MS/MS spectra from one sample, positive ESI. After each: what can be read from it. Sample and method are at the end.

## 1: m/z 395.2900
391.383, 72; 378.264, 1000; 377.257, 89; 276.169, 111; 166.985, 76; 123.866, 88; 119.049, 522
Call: Best ion formula, uncertain: C22H39N2O4+. Eluted at 8.8 min.
Peak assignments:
- 378.264 C22H36NO4+ loss of NH3
- 119.049 C8H7O+

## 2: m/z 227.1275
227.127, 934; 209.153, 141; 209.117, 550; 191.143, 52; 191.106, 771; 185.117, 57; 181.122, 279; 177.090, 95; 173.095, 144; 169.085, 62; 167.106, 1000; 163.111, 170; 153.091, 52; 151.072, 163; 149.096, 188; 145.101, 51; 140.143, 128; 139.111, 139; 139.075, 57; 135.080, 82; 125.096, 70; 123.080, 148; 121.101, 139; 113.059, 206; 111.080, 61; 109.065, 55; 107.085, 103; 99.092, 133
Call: Ion C12H19O4+, likely [M+H]+ of C12H18O4; structure open. Eluted at 5.0 min.
Peak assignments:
- 227.127 C12H19O4+ precursor
- 209.117 C12H17O3+ loss of H2O
- 191.106 C12H15O2+ loss of 2 H2O
- 185.117 C10H17O3+ loss of C2H2O
- 181.122 C11H17O2+ loss of CH2O2
- 177.090 C11H13O2+ loss of CH6O2
- 173.095 C12H13O+ loss of 3 H2O
- 169.085 C9H13O3+ loss of C3H6O
- 167.106 C10H15O2+ loss of C2H4O2
- 163.111 C11H15O+ loss of CH2O2 + H2O
- 153.091 C9H13O2+ loss of C3H6O2
- 149.096 C10H13O+ loss of C2H6O3
- 145.101 C11H13+ loss of CH6O4
- 139.111 C9H15O+ loss of C3H4O3
- 139.075 C8H11O2+ loss of C4H8O2
- 135.080 C9H11O+ loss of C3H8O3
- 125.096 C8H13O+
- 123.080 C8H11O+
- 121.101 C9H13+
- 113.059 C6H9O2+
- 111.080 C7H11O+
- 109.065 C7H9O+
- 107.085 C8H11+

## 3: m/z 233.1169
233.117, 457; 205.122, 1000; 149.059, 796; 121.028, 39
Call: Composition C14H17O3+; not identified further. Class: Organooxygen compounds. Eluted at 4.0 min.
Peak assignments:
- 233.117 C14H17O3+ precursor
- 205.122 C13H17O2+ loss of CO
- 149.059 C9H9O2+ loss of C5H8O

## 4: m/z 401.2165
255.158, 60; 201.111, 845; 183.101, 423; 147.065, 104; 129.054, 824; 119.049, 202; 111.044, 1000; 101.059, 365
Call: Composition C20H33O8+; not identified further. Eluted at 7.9 min.
Peak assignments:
- 255.158 C14H23O4+
- 201.111 C10H17O4+
- 183.101 C10H15O3+
- 147.065 C6H11O4+
- 129.054 C6H9O3+
- 119.049 C8H7O+
- 111.044 C6H7O2+
- 101.059 C5H9O2+

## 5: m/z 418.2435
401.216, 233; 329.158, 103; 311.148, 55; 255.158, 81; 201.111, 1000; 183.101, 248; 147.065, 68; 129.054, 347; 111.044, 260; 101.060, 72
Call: Tentative: (AA-BD)2 cylic (C20H32O8, [M+NH4]+), O=C1CCCCC(=O)OCCCCOC(=O)CCCCC(=O)OCCCCO1, or a close isomer. Eluted at 7.7 min.
Peak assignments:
- 401.216 C20H33O8+ loss of NH3
- 255.158 C14H23O4+
- 201.111 C10H17O4+
- 183.101 C10H15O3+
- 147.065 C6H11O4+
- 129.054 C6H9O3+
- 111.044 C6H7O2+
- 101.060 C5H9O2+

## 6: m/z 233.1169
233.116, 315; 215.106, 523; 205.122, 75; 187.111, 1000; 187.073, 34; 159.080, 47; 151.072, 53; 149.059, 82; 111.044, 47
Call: Composition C14H17O3+; not identified further. Eluted at 6.2 min.
Peak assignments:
- 233.116 C14H17O3+ precursor
- 215.106 C14H15O2+ loss of H2O
- 205.122 C13H17O2+ loss of CO
- 187.111 C13H15O+ loss of CH2O2
- 159.080 C11H11O+ loss of C3H6O2
- 149.059 C9H9O2+ loss of C5H8O
- 111.044 C6H7O2+

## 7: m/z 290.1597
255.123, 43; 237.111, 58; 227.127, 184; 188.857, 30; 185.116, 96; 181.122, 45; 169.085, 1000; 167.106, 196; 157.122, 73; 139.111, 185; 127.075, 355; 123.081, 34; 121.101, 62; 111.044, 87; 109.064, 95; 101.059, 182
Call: Ion C13H24NO6+, likely [M+NH4]+ of C13H20O6; structure open. Eluted at 1.8 min.
Structure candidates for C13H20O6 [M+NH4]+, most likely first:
- 6,8-dioxotridecanedioic acid, O=C(O)CCCCC(=O)CC(=O)CCCCC(=O)O 0.05
- CCC1CC(=O)OC(C)CC(=O)OC(C)CC(=O)O1 0.03
- CC(C)(CC(=O)CC(=O)CC(C)(C)C(=O)O)C(=O)O (in silico) 0.03
- something else 0.89
Peak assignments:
- 255.123 C13H19O5+ loss of H2O + NH3
- 237.111 C13H17O4+ loss of 2 H2O + NH3
- 227.127 C12H19O4+ loss of CH5NO2
- 185.116 C10H17O3+
- 181.122 C11H17O2+
- 169.085 C9H13O3+
- 167.106 C10H15O2+
- 157.122 C9H17O2+
- 139.111 C9H15O+
- 127.075 C7H11O2+
- 121.101 C9H13+
- 111.044 C6H7O2+
- 109.064 C7H9O+
- 101.059 C5H9O2+

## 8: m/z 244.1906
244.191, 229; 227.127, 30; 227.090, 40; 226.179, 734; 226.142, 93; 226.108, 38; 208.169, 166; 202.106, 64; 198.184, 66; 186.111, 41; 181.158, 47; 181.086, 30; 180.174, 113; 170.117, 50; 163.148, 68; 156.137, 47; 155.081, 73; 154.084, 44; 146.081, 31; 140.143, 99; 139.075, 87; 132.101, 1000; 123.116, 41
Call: Ion C13H26NO3+, likely [M+H]+ of C13H25NO3; structure open. Eluted at 3.8 min.
Peak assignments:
- 244.191 C13H26NO3+ precursor
- 226.179 C13H24NO2+ loss of H2O
- 208.169 C13H22NO+ loss of 2 H2O
- 198.184 C12H24NO+ loss of CH2O2
- 186.111 C9H16NO3+ loss of C4H10
- 181.158 C12H21O+ loss of CH5NO2
- 180.174 C12H22N+ loss of CH2O2 + H2O
- 170.117 C9H16NO2+ loss of C4H10O
- 163.148 C12H19+ loss of CH7NO3
- 156.137 C9H18NO+ loss of C4H8O2
- 140.143 C9H18N+
- 132.101 C6H14NO2+
- 123.116 C9H15+

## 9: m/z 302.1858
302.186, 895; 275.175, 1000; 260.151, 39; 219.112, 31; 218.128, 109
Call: Ion C17H24N3O2+, likely [M+H]+ of C17H23N3O2; structure open. Eluted at 8.1 min.
Peak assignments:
- 302.186 C17H24N3O2+ precursor
- 275.175 C16H23N2O2+ loss of HCN
- 218.128 C12H16N3O+ loss of C5H8O

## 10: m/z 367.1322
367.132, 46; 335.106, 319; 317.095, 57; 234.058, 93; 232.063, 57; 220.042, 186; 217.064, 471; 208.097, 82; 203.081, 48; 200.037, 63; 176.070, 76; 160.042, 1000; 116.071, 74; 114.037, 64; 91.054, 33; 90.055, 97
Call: Ion C17H23N2O5S+, likely [M+H]+ of C17H22N2O5S; structure open. Class: Carboxylic acids and derivatives. Eluted at 2.6 min.
Structure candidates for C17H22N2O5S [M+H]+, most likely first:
- COC(=O)C(NC(=O)Cc1ccccc1)C1NC(C(=O)O)C(C)(C)S1 0.62
- something else 0.38
Peak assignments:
- 367.132 C17H23N2O5S+ precursor
- 335.106 C16H19N2O4S+ loss of CH4O
- 317.095 C16H17N2O3S+ loss of CH6O2
- 234.058 C12H12NO2S+
- 232.063 C9H14NO4S+
- 220.042 C11H10NO2S+
- 208.097 C11H14NO3+
- 203.081 C11H11N2O2+
- 200.037 C8H10NO3S+
- 176.070 C10H10NO2+
- 160.042 C6H10NO2S+
- 116.071 C5H10NO2+
- 114.037 C5H8NS+
- 90.055 C3H8NO2+

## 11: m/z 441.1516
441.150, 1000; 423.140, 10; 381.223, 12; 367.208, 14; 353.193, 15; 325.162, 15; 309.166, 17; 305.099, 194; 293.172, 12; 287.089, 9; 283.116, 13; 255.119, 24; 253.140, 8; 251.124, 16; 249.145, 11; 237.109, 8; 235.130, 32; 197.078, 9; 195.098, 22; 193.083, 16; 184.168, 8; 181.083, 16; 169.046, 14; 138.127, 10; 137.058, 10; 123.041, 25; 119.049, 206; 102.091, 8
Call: Ion C22H26NaO8+, likely [M+Na]+ of C22H26O8; structure open. Eluted at 6.4 min.
Structure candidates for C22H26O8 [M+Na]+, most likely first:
- Cc1ccc(C(=O)OCC(O)C(O)C(O)C(O)COC(=O)c2ccc(C)cc2)cc1 (in silico) 0.13
- O=C(Cc1ccccc1)OCC(O)C(O)C(O)C(O)COC(=O)Cc1ccccc1 0.03
- something else 0.84
Peak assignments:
- 441.150 C22H26NaO8+ precursor
- 423.140 C22H24NaO7+ loss of H2O
- 305.099 C14H18NaO6+
- 255.119 C11H20NaO5+
- 251.124 C12H20NaO4+
- 235.130 C12H20NaO3+
- 197.078 C8H14NaO4+
- 195.098 C9H16NaO3+
- 193.083 C9H14NaO3+
- 181.083 C8H14NaO3+
- 169.046 C6H10NaO4+
- 137.058 C6H10NaO2+
- 123.041 C5H8NaO2+
- 119.049 C8H7O+

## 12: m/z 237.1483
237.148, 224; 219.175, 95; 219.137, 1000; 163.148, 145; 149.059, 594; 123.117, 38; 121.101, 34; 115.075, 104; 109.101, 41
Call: Composition C14H21O3+; not identified further. Eluted at 7.0 min.
Peak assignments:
- 237.148 C14H21O3+ precursor
- 219.137 C14H19O2+ loss of H2O
- 163.148 C12H19+ loss of C2H2O3
- 149.059 C9H9O2+ loss of C5H12O
- 115.075 C6H11O2+
- 109.101 C8H13+

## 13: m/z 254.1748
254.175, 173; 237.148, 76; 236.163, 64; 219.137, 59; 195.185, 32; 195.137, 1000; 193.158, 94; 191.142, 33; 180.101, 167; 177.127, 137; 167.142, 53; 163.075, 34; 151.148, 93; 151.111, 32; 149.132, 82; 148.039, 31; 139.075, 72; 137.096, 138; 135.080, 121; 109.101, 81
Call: Composition C14H24NO3+; not identified further. Eluted at 6.8 min.
Structure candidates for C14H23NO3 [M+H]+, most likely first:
- 2-(2,4-ditert-butyl-5-oxofuran-2-yl)acetamide, CC(C)(C)C1=CC(CC(N)=O)(C(C)(C)C)OC1=O 0.07
- CC(C)C1C(=O)NC(=O)CC12CCOC(C)(C)C2 0.04
- CCCC1C(=O)NC(=O)CC12CCOC(C)(C)C2 0.03
- something else 0.86
Peak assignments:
- 254.175 C14H24NO3+ precursor
- 237.148 C14H21O3+ loss of NH3
- 236.163 C14H22NO2+ loss of H2O
- 219.137 C14H19O2+ loss of H2O + NH3
- 195.137 C12H19O2+ loss of C2H5NO
- 193.158 C13H21O+ loss of CH3NO2
- 180.101 C10H14NO2+ loss of C4H10O
- 177.127 C12H17O+ loss of C2H7NO2
- 167.142 C11H19O+ loss of C3H5NO2
- 151.148 C11H19+
- 149.132 C11H17+
- 139.075 C8H11O2+
- 137.096 C9H13O+
- 135.080 C9H11O+
- 109.101 C8H13+

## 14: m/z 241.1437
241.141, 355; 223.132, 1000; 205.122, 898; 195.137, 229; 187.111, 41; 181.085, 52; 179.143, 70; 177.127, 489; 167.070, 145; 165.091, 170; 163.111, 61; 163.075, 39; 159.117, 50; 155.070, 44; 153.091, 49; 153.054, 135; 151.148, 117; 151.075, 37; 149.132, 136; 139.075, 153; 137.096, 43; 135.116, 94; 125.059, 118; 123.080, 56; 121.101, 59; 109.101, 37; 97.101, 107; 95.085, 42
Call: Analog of Loliolide (CC1(C)CC(O)CC2(C)OC(=O)C=C12); mass difference +44.0262, +C2H4O. Likely C13H20O4, observed as [M+H]+. The scaffold is a hypothesis. Eluted at 2.8 min.
Peak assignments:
- 241.141 C13H21O4+ precursor
- 223.132 C13H19O3+ loss of H2O
- 205.122 C13H17O2+ loss of 2 H2O
- 195.137 C12H19O2+ loss of CH2O2
- 187.111 C13H15O+ loss of 3 H2O
- 181.085 C10H13O3+ loss of C3H8O
- 179.143 C12H19O+ loss of CH2O3
- 177.127 C12H17O+ loss of CH2O2 + H2O
- 167.070 C9H11O3+ loss of C4H10O
- 165.091 C10H13O2+ loss of C3H8O2
- 163.111 C11H15O+ loss of C2H6O3
- 163.075 C10H11O2+ loss of C3H10O2
- 153.091 C9H13O2+ loss of C4H8O2
- 151.075 C9H11O2+ loss of C4H10O2
- 139.075 C8H11O2+
- 137.096 C9H13O+
- 135.116 C10H15+
- 123.080 C8H11O+
- 109.101 C8H13+
- 95.085 C7H11+

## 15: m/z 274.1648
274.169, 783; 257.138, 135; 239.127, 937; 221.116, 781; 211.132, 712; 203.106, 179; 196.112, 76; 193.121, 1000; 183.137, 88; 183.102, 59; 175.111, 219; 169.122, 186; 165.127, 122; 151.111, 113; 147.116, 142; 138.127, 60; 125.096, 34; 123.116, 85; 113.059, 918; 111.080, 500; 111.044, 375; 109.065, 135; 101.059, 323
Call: Composition C13H24NO5+; not identified further. Eluted at 4.4 min.
Peak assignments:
- 257.138 C13H21O5+ loss of NH3
- 239.127 C13H19O4+ loss of H2O + NH3
- 221.116 C13H17O3+ loss of 2 H2O + NH3
- 211.132 C12H19O3+ loss of CH5NO2
- 203.106 C13H15O2+ loss of H9NO3
- 193.121 C12H17O2+ loss of CH7NO3
- 183.137 C11H19O2+ loss of C2H5NO3
- 183.102 C10H15O3+ loss of C3H9NO2
- 175.111 C12H15O+ loss of CH9NO4
- 169.122 C10H17O2+
- 165.127 C11H17O+
- 151.111 C10H15O+
- 147.116 C11H15+
- 123.116 C9H15+
- 113.059 C6H9O2+
- 111.080 C7H11O+
- 111.044 C6H7O2+
- 109.065 C7H9O+
- 101.059 C5H9O2+

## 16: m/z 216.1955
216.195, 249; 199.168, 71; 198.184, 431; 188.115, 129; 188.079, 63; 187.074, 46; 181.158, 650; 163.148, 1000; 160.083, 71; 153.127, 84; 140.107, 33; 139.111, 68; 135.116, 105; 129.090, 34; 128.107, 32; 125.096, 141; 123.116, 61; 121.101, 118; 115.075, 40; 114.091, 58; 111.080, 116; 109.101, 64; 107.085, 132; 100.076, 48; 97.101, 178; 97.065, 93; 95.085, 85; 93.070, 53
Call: Level 3: related to the [M+H]+ ion of 3-hydroxylauric acid, CCCCCCCCCC(O)CC(=O)O, with +HN -O (-0.9840 Da). That gives C12H25NO2 ([M+H]+). Treat the relationship as a lead only. Eluted at 6.1 min.
Peak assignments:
- 216.195 C12H26NO2+ precursor
- 199.168 C12H23O2+ loss of NH3
- 198.184 C12H24NO+ loss of H2O
- 181.158 C12H21O+ loss of H2O + NH3
- 163.148 C12H19+ loss of 2 H2O + NH3
- 139.111 C9H15O+ loss of C3H11NO
- 135.116 C10H15+ loss of C2H11NO2
- 129.090 C7H13O2+ loss of C5H13N
- 128.107 C7H14NO+ loss of C5H12O
- 123.116 C9H15+ loss of C3H11NO2
- 121.101 C9H13+ loss of C3H13NO2
- 115.075 C6H11O2+
- 114.091 C6H12NO+
- 111.080 C7H11O+
- 109.101 C8H13+
- 107.085 C8H11+
- 100.076 C5H10NO+
- 97.101 C7H13+
- 97.065 C6H9O+
- 95.085 C7H11+
- 93.070 C7H9+

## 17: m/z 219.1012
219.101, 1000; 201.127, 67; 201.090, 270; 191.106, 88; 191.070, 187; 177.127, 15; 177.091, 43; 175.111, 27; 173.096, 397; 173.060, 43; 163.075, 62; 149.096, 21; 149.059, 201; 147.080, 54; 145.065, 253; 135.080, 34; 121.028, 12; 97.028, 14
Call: Composition C13H15O3+; not identified further. Eluted at 6.8 min.
Peak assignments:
- 219.101 C13H15O3+ precursor
- 201.090 C13H13O2+ loss of H2O
- 191.106 C12H15O2+ loss of CO
- 191.070 C11H11O3+ loss of C2H4
- 177.091 C11H13O2+ loss of C2H2O
- 175.111 C12H15O+ loss of CO2
- 173.096 C12H13O+ loss of CH2O2
- 173.060 C11H9O2+ loss of C2H6O
- 163.075 C10H11O2+ loss of C3H4O
- 149.096 C10H13O+ loss of C3H2O2
- 149.059 C9H9O2+ loss of C4H6O
- 147.080 C10H11O+ loss of C3H4O2
- 145.065 C10H9O+ loss of C3H6O2
- 135.080 C9H11O+ loss of C4H4O2

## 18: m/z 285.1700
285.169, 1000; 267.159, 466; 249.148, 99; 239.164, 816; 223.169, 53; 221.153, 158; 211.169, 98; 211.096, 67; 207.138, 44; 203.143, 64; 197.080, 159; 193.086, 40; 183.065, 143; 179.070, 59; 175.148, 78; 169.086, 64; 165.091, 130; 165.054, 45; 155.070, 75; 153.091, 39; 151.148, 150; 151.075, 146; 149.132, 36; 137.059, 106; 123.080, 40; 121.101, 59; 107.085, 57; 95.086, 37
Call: Ion C15H25O5+, likely [M+H]+ of C15H24O5; structure open. Eluted at 2.8 min.
Structure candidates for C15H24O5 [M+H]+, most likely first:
- CCCCC(C)CCCC1=C(O)C(CC(=O)O)OC1=O 0.10
- something else 0.90
Peak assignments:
- 285.169 C15H25O5+ precursor
- 267.159 C15H23O4+ loss of H2O
- 249.148 C15H21O3+ loss of 2 H2O
- 239.164 C14H23O3+ loss of CH2O2
- 223.169 C14H23O2+ loss of CH2O3
- 221.153 C14H21O2+ loss of CH2O2 + H2O
- 211.169 C13H23O2+ loss of C2H2O3
- 211.096 C11H15O4+ loss of C4H10O
- 207.138 C13H19O2+ loss of C2H6O3
- 203.143 C14H19O+ loss of CH6O4
- 197.080 C10H13O4+ loss of C5H12O
- 183.065 C9H11O4+
- 175.148 C13H19+
- 169.086 C9H13O3+
- 165.091 C10H13O2+
- 155.070 C8H11O3+
- 153.091 C9H13O2+
- 151.148 C11H19+
- 151.075 C9H11O2+
- 149.132 C11H17+
- 137.059 C8H9O2+
- 123.080 C8H11O+
- 121.101 C9H13+
- 107.085 C8H11+
- 95.086 C7H11+

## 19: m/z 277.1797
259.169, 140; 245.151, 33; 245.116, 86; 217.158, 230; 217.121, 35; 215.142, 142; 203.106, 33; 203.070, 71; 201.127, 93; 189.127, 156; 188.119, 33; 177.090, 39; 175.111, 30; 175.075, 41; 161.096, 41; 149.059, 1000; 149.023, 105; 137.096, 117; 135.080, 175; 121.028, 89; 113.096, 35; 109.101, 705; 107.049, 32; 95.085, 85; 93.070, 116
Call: Ion C17H25O3+, likely [M+H]+ of C17H24O3; structure open. Eluted at 9.5 min.
Peak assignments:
- 259.169 C17H23O2+ loss of H2O
- 217.158 C15H21O+ loss of C2H4O2
- 215.142 C15H19O+ loss of C2H6O2
- 201.127 C14H17O+ loss of C3H8O2
- 189.127 C13H17O+ loss of C4H8O2
- 175.075 C11H11O2+
- 161.096 C11H13O+
- 149.059 C9H9O2+
- 149.023 C8H5O3+
- 137.096 C9H13O+
- 135.080 C9H11O+
- 121.028 C7H5O2+
- 109.101 C8H13+
- 95.085 C7H11+
- 93.070 C7H9+

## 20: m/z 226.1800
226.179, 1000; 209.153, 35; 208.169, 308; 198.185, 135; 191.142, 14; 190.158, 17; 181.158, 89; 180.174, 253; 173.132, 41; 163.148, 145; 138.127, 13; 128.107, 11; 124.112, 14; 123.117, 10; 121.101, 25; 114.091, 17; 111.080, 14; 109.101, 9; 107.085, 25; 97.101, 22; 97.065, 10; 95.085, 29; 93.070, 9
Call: Composition C13H24NO2+; not identified further. Eluted at 3.8 min.
Peak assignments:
- 226.179 C13H24NO2+ precursor
- 209.153 C13H21O2+ loss of NH3
- 208.169 C13H22NO+ loss of H2O
- 198.185 C12H24NO+ loss of CO
- 191.142 C13H19O+ loss of H2O + NH3
- 190.158 C13H20N+ loss of 2 H2O
- 181.158 C12H21O+ loss of CH3NO
- 180.174 C12H22N+ loss of CH2O2
- 173.132 C13H17+ loss of 2 H2O + NH3
- 163.148 C12H19+ loss of CH5NO2
- 138.127 C9H16N+ loss of C4H8O2
- 124.112 C8H14N+
- 121.101 C9H13+
- 114.091 C6H12NO+
- 111.080 C7H11O+
- 107.085 C8H11+
- 97.101 C7H13+
- 95.085 C7H11+

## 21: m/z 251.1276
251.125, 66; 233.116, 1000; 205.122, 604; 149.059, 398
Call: Ion C14H19O4+, likely [M+H]+ of C14H18O4; structure open. Class: Organooxygen compounds. Eluted at 3.9 min.
Structure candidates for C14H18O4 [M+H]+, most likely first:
- 5-(4-ethoxyphenyl)-3-methyl-5-oxopentanoic acid, CCOc1ccc(C(=O)CC(C)CC(=O)O)cc1 0.22
- 6-(4-ethoxyphenyl)-6-oxohexanoic acid, CCOc1ccc(C(=O)CCCCC(=O)O)cc1 0.17
- something else 0.61
Peak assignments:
- 251.125 C14H19O4+ precursor
- 233.116 C14H17O3+ loss of H2O
- 205.122 C13H17O2+ loss of CH2O2
- 149.059 C9H9O2+

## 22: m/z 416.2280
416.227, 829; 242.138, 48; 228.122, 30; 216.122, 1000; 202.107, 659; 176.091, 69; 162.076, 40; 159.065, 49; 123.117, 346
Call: Ion C20H34NO8+, likely [M+H]+ of C20H33NO8; structure open. Eluted at 3.9 min.
Structure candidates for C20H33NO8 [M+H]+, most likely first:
- COC(=O)CCC(=O)OCCN1C(C)(C)CC(OC(=O)CCC(=O)O)CC1(C)C (in silico) 0.17
- something else 0.83
Peak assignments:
- 416.227 C20H34NO8+ precursor
- 242.138 C12H20NO4+
- 216.122 C10H18NO4+
- 202.107 C9H16NO4+
- 176.091 C7H14NO4+
- 159.065 C7H11O4+
- 123.117 C9H15+

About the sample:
Organism: Homo sapiens
Instrument: LTQ Orbitrap Velos
Treatment: icMERS-CoV infection
Material: primary lung fibroblasts
Method: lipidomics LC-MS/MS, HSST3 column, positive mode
Time: 24 h
Dataset: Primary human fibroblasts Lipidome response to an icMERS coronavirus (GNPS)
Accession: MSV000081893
